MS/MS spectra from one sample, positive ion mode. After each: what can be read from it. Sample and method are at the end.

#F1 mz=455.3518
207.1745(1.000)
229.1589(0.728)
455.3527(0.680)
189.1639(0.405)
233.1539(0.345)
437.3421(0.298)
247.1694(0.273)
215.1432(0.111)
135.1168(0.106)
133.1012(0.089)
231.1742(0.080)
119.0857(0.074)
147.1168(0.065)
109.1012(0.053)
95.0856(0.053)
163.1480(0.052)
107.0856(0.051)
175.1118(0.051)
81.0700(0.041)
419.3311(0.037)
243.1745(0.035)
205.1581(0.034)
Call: The ion is C30H47O3+. Likely class: Prenol lipids. Confidence 1.00. tR 6.1 min.
Assigned peaks: 81.0700 C6H9+ | 95.0856 C7H11+ | 107.0856 C8H11+ | 109.1012 C8H13+ | 119.0857 C9H11+ | 133.1012 C10H13+ | 135.1168 C10H15+ | 147.1168 C11H15+ | 163.1480 C12H19+ | 175.1118 C12H15O+ | 189.1639 C14H21+ | 207.1745 C14H23O+ | 215.1432 C15H19O+ | 229.1589 C16H21O+ | 231.1742 C16H23O+ | 233.1539 C15H21O2+ | 247.1694 C16H23O2+ | 437.3421 C30H45O2+ (loss of H2O) | 455.3527 precursor

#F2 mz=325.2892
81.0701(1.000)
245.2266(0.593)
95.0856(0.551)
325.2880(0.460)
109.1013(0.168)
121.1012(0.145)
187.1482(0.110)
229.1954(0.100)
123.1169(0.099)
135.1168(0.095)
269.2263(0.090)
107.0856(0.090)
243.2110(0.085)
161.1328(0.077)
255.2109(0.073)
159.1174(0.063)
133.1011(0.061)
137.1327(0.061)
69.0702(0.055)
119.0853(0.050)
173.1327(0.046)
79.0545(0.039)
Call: Precursor ion composition C24H37+; no structure assigned. tR 6.3 min.
Assigned peaks: 69.0702 C5H9+ | 81.0701 C6H9+ | 95.0856 C7H11+ | 107.0856 C8H11+ | 109.1013 C8H13+ | 119.0853 C9H11+ | 121.1012 C9H13+ | 123.1169 C9H15+ | 133.1011 C10H13+ | 135.1168 C10H15+ | 137.1327 C10H17+ | 159.1174 C12H15+ | 161.1328 C12H17+ | 173.1327 C13H17+ | 187.1482 C14H19+ | 229.1954 C17H25+ (loss of C7H12) | 243.2110 C18H27+ (loss of C6H10) | 245.2266 C18H29+ (loss of C6H8) | 255.2109 C19H27+ (loss of C5H10) | 269.2263 C20H29+ (loss of C4H8) | 325.2880 precursor

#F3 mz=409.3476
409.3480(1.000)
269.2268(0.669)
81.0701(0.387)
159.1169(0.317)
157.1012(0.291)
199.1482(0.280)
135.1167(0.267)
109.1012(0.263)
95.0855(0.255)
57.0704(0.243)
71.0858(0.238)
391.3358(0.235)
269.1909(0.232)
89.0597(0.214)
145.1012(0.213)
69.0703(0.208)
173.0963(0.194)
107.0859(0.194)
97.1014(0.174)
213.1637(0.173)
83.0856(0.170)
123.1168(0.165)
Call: Ion formula probably C29H45O+. This ion alone may not settle the call. Confidence 0.74. tR 6.3 min.
Assigned peaks: 57.0704 C4H9+ | 69.0703 C5H9+ | 71.0858 C5H11+ | 81.0701 C6H9+ | 83.0856 C6H11+ | 95.0855 C7H11+ | 97.1014 C7H13+ | 107.0859 C8H11+ | 109.1012 C8H13+ | 123.1168 C9H15+ | 135.1167 C10H15+ | 145.1012 C11H13+ | 157.1012 C12H13+ | 159.1169 C12H15+ | 173.0963 C12H13O+ | 199.1482 C15H19+ | 213.1637 C16H21+ | 269.1909 C19H25O+ | 269.2268 C20H29+ | 391.3358 C29H43+ (loss of H2O) | 409.3480 precursor

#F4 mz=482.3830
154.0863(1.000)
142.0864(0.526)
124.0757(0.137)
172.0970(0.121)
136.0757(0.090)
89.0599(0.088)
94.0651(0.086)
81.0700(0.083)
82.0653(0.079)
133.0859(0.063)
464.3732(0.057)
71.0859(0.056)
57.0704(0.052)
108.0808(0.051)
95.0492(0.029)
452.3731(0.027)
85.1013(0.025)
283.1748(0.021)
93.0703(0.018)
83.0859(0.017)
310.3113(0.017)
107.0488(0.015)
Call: Formula C28H51NO5 ([M+H]+), rings plus double bonds: 4. No structure assigned. tR 6.3 min.
Assigned peaks: 57.0704 C4H9+ | 71.0859 C5H11+ | 81.0700 C6H9+ | 82.0653 C5H8N+ | 94.0651 C6H8N+ | 108.0808 C7H10N+ | 124.0757 C7H10NO+ | 136.0757 C8H10NO+ | 142.0864 C7H12NO2+ | 154.0863 C8H12NO2+ | 172.0970 C8H14NO3+ | 464.3732 C28H50NO4+ (loss of H2O)

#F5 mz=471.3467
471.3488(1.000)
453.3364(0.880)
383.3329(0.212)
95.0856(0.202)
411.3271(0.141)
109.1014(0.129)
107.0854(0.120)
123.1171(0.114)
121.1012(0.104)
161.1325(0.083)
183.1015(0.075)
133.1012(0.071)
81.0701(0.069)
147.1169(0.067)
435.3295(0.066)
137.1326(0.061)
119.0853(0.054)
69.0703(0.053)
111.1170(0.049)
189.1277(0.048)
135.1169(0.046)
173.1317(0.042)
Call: The ion is C30H47O4+. Confidence 0.99. tR 6.5 min.
Assigned peaks: 69.0703 C5H9+ | 81.0701 C6H9+ | 95.0856 C7H11+ | 107.0854 C8H11+ | 109.1014 C8H13+ | 111.1170 C8H15+ | 119.0853 C9H11+ | 121.1012 C9H13+ | 123.1171 C9H15+ | 133.1012 C10H13+ | 135.1169 C10H15+ | 137.1326 C10H17+ | 147.1169 C11H15+ | 161.1325 C12H17+ | 173.1317 C13H17+ | 183.1015 C10H15O3+ | 189.1277 C13H17O+ | 411.3271 C28H43O2+ (loss of C2H4O2) | 453.3364 C30H45O3+ (loss of H2O) | 471.3488 precursor

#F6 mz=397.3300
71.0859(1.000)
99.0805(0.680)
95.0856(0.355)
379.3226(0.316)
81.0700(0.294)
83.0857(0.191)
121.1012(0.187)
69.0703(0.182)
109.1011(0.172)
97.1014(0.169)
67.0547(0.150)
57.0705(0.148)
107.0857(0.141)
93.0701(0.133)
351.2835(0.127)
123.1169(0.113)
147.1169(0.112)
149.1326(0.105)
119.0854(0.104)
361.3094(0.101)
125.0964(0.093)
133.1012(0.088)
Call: Formula C24H44O4 ([M+H]+), rings plus double bonds: 3. No structure assigned. tR 6.5 min.
Assigned peaks: 57.0705 C4H9+ | 67.0547 C5H7+ | 69.0703 C5H9+ | 71.0859 C5H11+ | 81.0700 C6H9+ | 83.0857 C6H11+ | 93.0701 C7H9+ | 95.0856 C7H11+ | 97.1014 C7H13+ | 99.0805 C6H11O+ | 107.0857 C8H11+ | 109.1011 C8H13+ | 119.0854 C9H11+ | 121.1012 C9H13+ | 123.1169 C9H15+ | 125.0964 C8H13O+ | 133.1012 C10H13+ | 147.1169 C11H15+ | 149.1326 C11H17+ | 361.3094 C24H41O2+ (loss of 2 H2O)

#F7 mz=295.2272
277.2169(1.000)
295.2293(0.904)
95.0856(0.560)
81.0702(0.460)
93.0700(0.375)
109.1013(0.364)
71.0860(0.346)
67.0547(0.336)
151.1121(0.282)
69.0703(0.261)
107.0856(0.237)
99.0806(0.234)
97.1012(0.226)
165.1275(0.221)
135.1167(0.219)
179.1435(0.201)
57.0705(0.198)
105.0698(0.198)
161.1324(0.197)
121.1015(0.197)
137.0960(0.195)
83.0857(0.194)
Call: C18H30O3, seen as [M+H]+: FA 18:3;O. Belongs to fatty acid. tR 6.5 min.
Assigned peaks: 57.0705 C4H9+ | 67.0547 C5H7+ | 69.0703 C5H9+ | 71.0860 C5H11+ | 81.0702 C6H9+ | 83.0857 C6H11+ | 93.0700 C7H9+ | 95.0856 C7H11+ | 97.1012 C7H13+ | 99.0806 C6H11O+ | 105.0698 C8H9+ | 107.0856 C8H11+ | 109.1013 C8H13+ | 121.1015 C9H13+ | 135.1167 C10H15+ | 137.0960 C9H13O+ | 151.1121 C10H15O+ | 161.1324 C12H17+ | 165.1275 C11H17O+ | 179.1435 C12H19O+ | 277.2169 C18H29O2+ (loss of H2O) | 295.2293 precursor

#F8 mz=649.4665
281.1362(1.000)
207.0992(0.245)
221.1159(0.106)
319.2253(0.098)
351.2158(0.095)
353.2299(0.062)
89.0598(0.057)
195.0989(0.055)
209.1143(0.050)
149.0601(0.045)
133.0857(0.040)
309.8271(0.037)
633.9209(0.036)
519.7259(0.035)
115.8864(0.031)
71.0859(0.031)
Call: Likely formula C36H66O8 ([M+Na]+, ion C36H66NaO8+). Likely class: Fatty Acyls. Confidence 0.91. tR 6.6 min.
Assigned peaks: 149.0601 C9H9O2+ | 195.0989 C9H16NaO3+ | 207.0992 C10H16NaO3+ | 209.1143 C10H18NaO3+ | 221.1159 C11H18NaO3+ | 281.1362 C13H22NaO5+ | 319.2253 C18H32NaO3+ | 351.2158 C20H31O5+ | 353.2299 C18H34NaO5+
Chance of each structure for C36H66O8 [M+Na]+: CCCCCC=CCC(O)C(O)CCCCCCCC(=O)OOOC(=O)CCCCCCCC=CCC(O)CCCCCC (in silico): 0.10 | something else: 0.90

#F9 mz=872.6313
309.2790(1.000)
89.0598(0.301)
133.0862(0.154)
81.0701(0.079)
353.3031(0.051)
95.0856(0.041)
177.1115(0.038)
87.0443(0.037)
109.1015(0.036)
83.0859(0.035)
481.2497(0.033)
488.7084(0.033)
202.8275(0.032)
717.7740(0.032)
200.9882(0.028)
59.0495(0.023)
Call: Likely formula C44H86O15 ([M+NH4]+, ion C44H90NO15+). Confidence 0.92. tR 6.6 min.
Assigned peaks: 81.0701 C6H9+ | 89.0598 C4H9O2+ | 95.0856 C7H11+ | 133.0862 C6H13O3+ | 309.2790 C20H37O2+
Chance of each structure for C44H86O15 [M+NH4]+: CCCCCCCCC=CCCCCCCCC(=O)OCCOCCOCCOCCOCCOCCOCCOCCOCCOCCOCCOCCOCCO (in silico): 0.20 | something else: 0.80

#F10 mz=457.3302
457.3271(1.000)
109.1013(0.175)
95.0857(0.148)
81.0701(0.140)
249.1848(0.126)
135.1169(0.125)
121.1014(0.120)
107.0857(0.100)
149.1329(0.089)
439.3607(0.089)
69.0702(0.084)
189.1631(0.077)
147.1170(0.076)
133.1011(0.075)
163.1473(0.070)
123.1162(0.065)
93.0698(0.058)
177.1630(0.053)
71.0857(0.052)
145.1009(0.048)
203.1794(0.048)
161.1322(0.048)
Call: Level 3: related to the [M+H]+ ion of 2a-Acetoxy-3,22-stictandione, CC(=O)OC1CC2(C)C(CCC3(C)C2CCC2C4(C)CCC(C)(C)C(=O)C4CCC23C)C(C)(C)C1=O, with -C3H6 (-42.0470 Da). (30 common, 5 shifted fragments) Ion C29H45O4+, neutral C29H44O4. The link is tentative. tR 6.7 min.
Assigned peaks: 69.0702 C5H9+ | 81.0701 C6H9+ | 93.0698 C7H9+ | 95.0857 C7H11+ | 107.0857 C8H11+ | 109.1013 C8H13+ | 121.1014 C9H13+ | 123.1162 C9H15+ | 133.1011 C10H13+ | 135.1169 C10H15+ | 145.1009 C11H13+ | 147.1170 C11H15+ | 149.1329 C11H17+ | 161.1322 C12H17+ | 163.1473 C12H19+ | 177.1630 C13H21+ | 189.1631 C14H21+ | 203.1794 C15H23+ | 457.3271 precursor

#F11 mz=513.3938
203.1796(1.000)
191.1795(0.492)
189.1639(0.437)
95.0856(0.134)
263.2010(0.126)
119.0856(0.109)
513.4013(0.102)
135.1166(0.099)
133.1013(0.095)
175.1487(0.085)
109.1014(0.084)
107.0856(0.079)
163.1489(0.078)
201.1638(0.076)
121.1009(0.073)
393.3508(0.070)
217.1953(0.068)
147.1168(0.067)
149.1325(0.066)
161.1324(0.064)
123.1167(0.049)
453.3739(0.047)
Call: The ion is C33H53O4+. Likely class: Prenol lipids. Confidence 1.00. tR 7.0 min.
Assigned peaks: 95.0856 C7H11+ | 107.0856 C8H11+ | 109.1014 C8H13+ | 119.0856 C9H11+ | 121.1009 C9H13+ | 123.1167 C9H15+ | 133.1013 C10H13+ | 135.1166 C10H15+ | 147.1168 C11H15+ | 149.1325 C11H17+ | 161.1324 C12H17+ | 163.1489 C12H19+ | 175.1487 C13H19+ | 189.1639 C14H21+ | 191.1795 C14H23+ | 201.1638 C15H21+ | 203.1796 C15H23+ | 217.1953 C16H25+ | 263.2010 C17H27O2+ | 393.3508 C29H45+ | 453.3739 C31H49O2+ (loss of C2H4O2)

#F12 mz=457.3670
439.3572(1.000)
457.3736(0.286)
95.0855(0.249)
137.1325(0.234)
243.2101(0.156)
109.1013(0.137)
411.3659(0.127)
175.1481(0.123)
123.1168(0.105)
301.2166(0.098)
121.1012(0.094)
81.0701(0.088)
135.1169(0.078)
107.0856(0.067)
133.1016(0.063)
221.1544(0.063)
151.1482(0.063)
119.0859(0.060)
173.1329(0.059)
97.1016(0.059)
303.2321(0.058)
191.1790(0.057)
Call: Likely formula C30H48O3 ([M+H]+, ion C30H49O3+). Confidence 0.96. tR 7.1 min.
Assigned peaks: 81.0701 C6H9+ | 95.0855 C7H11+ | 97.1016 C7H13+ | 107.0856 C8H11+ | 109.1013 C8H13+ | 119.0859 C9H11+ | 121.1012 C9H13+ | 123.1168 C9H15+ | 133.1016 C10H13+ | 135.1169 C10H15+ | 137.1325 C10H17+ | 151.1482 C11H19+ | 173.1329 C13H17+ | 175.1481 C13H19+ | 191.1790 C14H23+ | 221.1544 C14H21O2+ | 243.2101 C18H27+ | 301.2166 C20H29O2+ | 303.2321 C20H31O2+ | 439.3572 C30H47O2+ (loss of H2O)

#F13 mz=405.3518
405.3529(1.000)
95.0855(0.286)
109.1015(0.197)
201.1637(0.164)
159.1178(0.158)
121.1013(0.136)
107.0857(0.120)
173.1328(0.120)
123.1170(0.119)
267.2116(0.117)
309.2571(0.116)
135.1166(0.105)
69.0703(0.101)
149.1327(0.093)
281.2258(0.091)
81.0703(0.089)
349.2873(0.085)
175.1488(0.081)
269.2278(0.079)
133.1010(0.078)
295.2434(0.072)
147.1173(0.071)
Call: The ion is C30H45+. Confidence 0.98. tR 7.3 min.
Assigned peaks: 69.0703 C5H9+ | 81.0703 C6H9+ | 95.0855 C7H11+ | 107.0857 C8H11+ | 109.1015 C8H13+ | 121.1013 C9H13+ | 123.1170 C9H15+ | 133.1010 C10H13+ | 135.1166 C10H15+ | 147.1173 C11H15+ | 149.1327 C11H17+ | 159.1178 C12H15+ | 173.1328 C13H17+ | 175.1488 C13H19+ | 201.1637 C15H21+ | 267.2116 C20H27+ | 281.2258 C21H29+ | 309.2571 C23H33+ (loss of C7H12) | 405.3529 precursor

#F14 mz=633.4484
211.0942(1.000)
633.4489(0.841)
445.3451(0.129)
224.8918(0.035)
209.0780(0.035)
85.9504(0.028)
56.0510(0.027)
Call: Not annotated. tR 7.5 min.

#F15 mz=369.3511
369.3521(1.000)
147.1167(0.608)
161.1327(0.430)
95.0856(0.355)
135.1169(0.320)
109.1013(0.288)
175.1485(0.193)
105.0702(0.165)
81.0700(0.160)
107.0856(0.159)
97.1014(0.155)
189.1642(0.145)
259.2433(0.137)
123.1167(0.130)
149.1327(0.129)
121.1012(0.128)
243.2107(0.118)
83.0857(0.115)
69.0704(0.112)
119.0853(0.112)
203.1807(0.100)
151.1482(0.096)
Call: The ion is C27H45+. Likely class: Steroids and steroid derivatives. Confidence 1.00. tR 8.2 min.
Assigned peaks: 69.0704 C5H9+ | 81.0700 C6H9+ | 83.0857 C6H11+ | 95.0856 C7H11+ | 97.1014 C7H13+ | 105.0702 C8H9+ | 107.0856 C8H11+ | 109.1013 C8H13+ | 119.0853 C9H11+ | 121.1012 C9H13+ | 123.1167 C9H15+ | 135.1169 C10H15+ | 147.1167 C11H15+ | 149.1327 C11H17+ | 151.1482 C11H19+ | 161.1327 C12H17+ | 175.1485 C13H19+ | 189.1642 C14H21+ | 243.2107 C18H27+ | 369.3521 precursor

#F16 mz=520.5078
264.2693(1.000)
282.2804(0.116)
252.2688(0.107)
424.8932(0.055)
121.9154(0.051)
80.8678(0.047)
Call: Lipid: Cer 18:1;O2/16:0 (C34H67NO3, [M+H-H2O]+). Double-bond positions are not determined. tR 8.4 min.
Assigned peaks: 252.2688 C17H34N+ | 264.2693 C18H34N+ | 282.2804 C18H36NO+

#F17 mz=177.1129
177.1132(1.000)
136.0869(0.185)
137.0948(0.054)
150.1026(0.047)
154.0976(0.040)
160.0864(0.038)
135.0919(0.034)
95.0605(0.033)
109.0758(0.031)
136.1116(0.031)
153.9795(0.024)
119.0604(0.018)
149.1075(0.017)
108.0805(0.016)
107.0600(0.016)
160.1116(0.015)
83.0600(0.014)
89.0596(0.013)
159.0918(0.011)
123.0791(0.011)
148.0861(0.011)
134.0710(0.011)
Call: The ion is C9H13N4+. Confidence 0.90. tR 10.2 min.
Assigned peaks: 83.0600 C4H7N2+ (loss of C5H6N2) | 95.0605 C5H7N2+ (loss of C4H6N2) | 107.0600 C6H7N2+ (loss of C3H6N2) | 108.0805 C7H10N+ (loss of C2H3N3) | 109.0758 C6H9N2+ (loss of C3H4N2) | 119.0604 C7H7N2+ (loss of C2H6N2) | 134.0710 C7H8N3+ (loss of C2H5N) | 135.0919 C8H11N2+ (loss of CH2N2) | 136.0869 C7H10N3+ (loss of C2H3N) | 137.0948 C7H11N3+• | 148.0861 C8H10N3+ (loss of CH3N) | 150.1026 C8H12N3+ (loss of HCN) | 160.0864 C9H10N3+ (loss of NH3) | 177.1132 precursor

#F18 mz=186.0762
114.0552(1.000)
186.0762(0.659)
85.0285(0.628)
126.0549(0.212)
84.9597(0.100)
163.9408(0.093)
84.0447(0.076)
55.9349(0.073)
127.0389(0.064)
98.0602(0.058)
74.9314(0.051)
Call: The ion is C8H12NO4+. Confidence 0.99. tR 10.5 min.
Assigned peaks: 84.0447 C4H6NO+ | 85.0285 C4H5O2+ | 98.0602 C5H8NO+ (loss of C3H4O3) | 114.0552 C5H8NO2+ (loss of C3H4O2) | 126.0549 C6H8NO2+ (loss of C2H4O2) | 127.0389 C6H7O3+ (loss of C2H5NO) | 186.0762 precursor

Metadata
Species: Homo sapiens
Instrument: Q Exactive
Preparation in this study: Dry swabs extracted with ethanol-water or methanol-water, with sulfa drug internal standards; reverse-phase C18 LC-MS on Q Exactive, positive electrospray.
Sample metadata: treatment: bacteriophage therapy with antibiotics; extract: methanol-water (4:1); material: saliva swab; method: C18 reverse phase, positive ESI, Q Exactive; time: day 3; clinical group: Staphylococcus aureus device infection
Study: Bacteriophage
